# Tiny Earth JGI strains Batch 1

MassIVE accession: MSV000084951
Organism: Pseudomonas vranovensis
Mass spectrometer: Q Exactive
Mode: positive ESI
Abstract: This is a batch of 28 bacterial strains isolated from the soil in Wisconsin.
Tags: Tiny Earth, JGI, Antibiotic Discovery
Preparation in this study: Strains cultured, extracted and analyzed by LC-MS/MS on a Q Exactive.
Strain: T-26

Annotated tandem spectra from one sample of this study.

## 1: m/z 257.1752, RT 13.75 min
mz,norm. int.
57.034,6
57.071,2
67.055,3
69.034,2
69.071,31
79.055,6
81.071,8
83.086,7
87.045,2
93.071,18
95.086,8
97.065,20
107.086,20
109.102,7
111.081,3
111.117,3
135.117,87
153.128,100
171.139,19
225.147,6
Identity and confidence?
Ion formula C14H25O4+; adduct and structure open.
Peaks:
57.034 = C3H5O+
69.071 = C5H9+
79.055 = C6H7+
81.071 = C6H9+
83.086 = C6H11+
93.071 = C7H9+
95.086 = C7H11+
97.065 = C6H9O+
107.086 = C8H11+
109.102 = C8H13+
135.117 = C10H15+
153.128 = C10H17O+
171.139 = C10H19O2+ (loss of C4H6O2)
Possible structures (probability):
1,5-dioxacyclohexadecane-6,16-dione, O=C1CCCCCCCCCC(=O)OCCCO1 as [M+H]+ (0.39)
11-(3-hydroxypropoxy)-11-oxoundecanoic acid, O=C(O)CCCCCCCCCC(=O)OCCCO as [M+H-H2O]+ (0.16)
2-methyl-1,4-dioxacyclopentadecane-5,15-dione, CC1COC(=O)CCCCCCCCCC(=O)O1 as [M+H]+ (0.11)
other (0.34)

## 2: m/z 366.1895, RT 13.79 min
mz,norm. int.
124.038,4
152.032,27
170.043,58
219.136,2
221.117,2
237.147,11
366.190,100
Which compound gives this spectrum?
C17H29NNaO6+; most likely C17H29NO6 as [M+Na]+. No structure assigned.
Peaks:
124.038 = C4H7NNaO2+
152.032 = C5H7NNaO3+
170.043 = C5H9NNaO4+
237.147 = C12H22NaO3+
366.190 = precursor
Possible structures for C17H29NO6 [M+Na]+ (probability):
CC(=O)CCCCCCCCCC(=O)NC(CCC(=O)O)C(=O)O (in silico) (0.09)
CCCCCCCCCC(=O)CC(=O)NC(CCC(=O)O)C(=O)O (in silico) (0.06)
other (0.85)

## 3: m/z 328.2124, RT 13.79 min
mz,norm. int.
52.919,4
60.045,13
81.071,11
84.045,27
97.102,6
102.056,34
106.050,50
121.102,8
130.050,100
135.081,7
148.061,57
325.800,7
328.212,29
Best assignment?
Ion formula C17H30NO5+; adduct and structure open.
Peaks:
60.045 = C2H6NO+
81.071 = C6H9+
84.045 = C4H6NO+
97.102 = C7H13+
102.056 = C4H8NO2+
106.050 = C3H8NO3+
121.102 = C9H13+
130.050 = C5H8NO3+
135.081 = C9H11O+
148.061 = C5H10NO4+
328.212 = precursor

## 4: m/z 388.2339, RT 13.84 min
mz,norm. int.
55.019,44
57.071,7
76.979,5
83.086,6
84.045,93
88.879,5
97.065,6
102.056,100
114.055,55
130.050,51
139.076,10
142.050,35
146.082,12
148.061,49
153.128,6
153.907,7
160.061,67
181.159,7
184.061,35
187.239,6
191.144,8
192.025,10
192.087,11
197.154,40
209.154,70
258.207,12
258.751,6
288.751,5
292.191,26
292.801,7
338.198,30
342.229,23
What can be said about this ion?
C19H34NO7+; most likely C19H33NO7 as [M+H]+. No structure assigned. Class: Carboxylic acids and derivatives.
Peaks:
55.019 = C3H3O+
57.071 = C4H9+
83.086 = C6H11+
84.045 = C4H6NO+
97.065 = C6H9O+
102.056 = C4H8NO2+
114.055 = C5H8NO2+
130.050 = C5H8NO3+
139.076 = C8H11O2+
142.050 = C6H8NO3+
146.082 = C6H12NO3+
148.061 = C5H10NO4+
153.128 = C10H17O+
160.061 = C6H10NO4+
181.159 = C12H21O+
184.061 = C8H10NO4+
191.144 = C13H19O+
192.087 = C7H14NO5+
197.154 = C12H21O2+
209.154 = C13H21O2+
258.207 = C14H28NO3+
292.191 = C17H26NO3+ (loss of C2H8O4)
338.198 = C18H28NO5+ (loss of CH6O2)
342.229 = C18H32NO5+ (loss of CH2O2)

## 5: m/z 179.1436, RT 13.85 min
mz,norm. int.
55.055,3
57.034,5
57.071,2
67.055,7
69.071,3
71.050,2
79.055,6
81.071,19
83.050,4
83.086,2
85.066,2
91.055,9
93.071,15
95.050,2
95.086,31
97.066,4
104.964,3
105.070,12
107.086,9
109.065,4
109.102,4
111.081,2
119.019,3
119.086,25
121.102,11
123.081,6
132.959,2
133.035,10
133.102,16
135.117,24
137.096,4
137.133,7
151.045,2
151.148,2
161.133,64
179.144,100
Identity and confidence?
Level 3: related to the [M+H-2H2O]+ ion of 10-Hydroxydecanoic acid, O=C(O)CCCCCCCCCO, with +C2H2 (+26.0157 Da). Ion formula C12H19O+. Probably C2H2 more (two carbons and a double bond); the site is not known. The scaffold is a hypothesis.
Peaks:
55.055 = C4H7+
57.034 = C3H5O+
57.071 = C4H9+
67.055 = C5H7+
69.071 = C5H9+
71.050 = C4H7O+
79.055 = C6H7+
81.071 = C6H9+ (loss of C6H10O)
83.050 = C5H7O+ (loss of C7H12)
83.086 = C6H11+ (loss of C6H8O)
85.066 = C5H9O+ (loss of C7H10)
91.055 = C7H7+ (loss of C5H12O)
93.071 = C7H9+ (loss of C5H10O)
95.050 = C6H7O+ (loss of C6H12)
95.086 = C7H11+ (loss of C5H8O)
97.066 = C6H9O+ (loss of C6H10)
105.070 = C8H9+ (loss of C4H10O)
107.086 = C8H11+ (loss of C4H8O)
109.065 = C7H9O+ (loss of C5H10)
109.102 = C8H13+ (loss of C4H6O)
111.081 = C7H11O+ (loss of C5H8)
119.086 = C9H11+ (loss of C3H8O)
121.102 = C9H13+ (loss of C3H6O)
123.081 = C8H11O+ (loss of C4H8)
133.102 = C10H13+ (loss of C2H6O)
135.117 = C10H15+ (loss of C2H4O)
137.096 = C9H13O+ (loss of C3H6)
137.133 = C10H17+ (loss of C2H2O)
161.133 = C12H17+ (loss of H2O)
179.144 = precursor
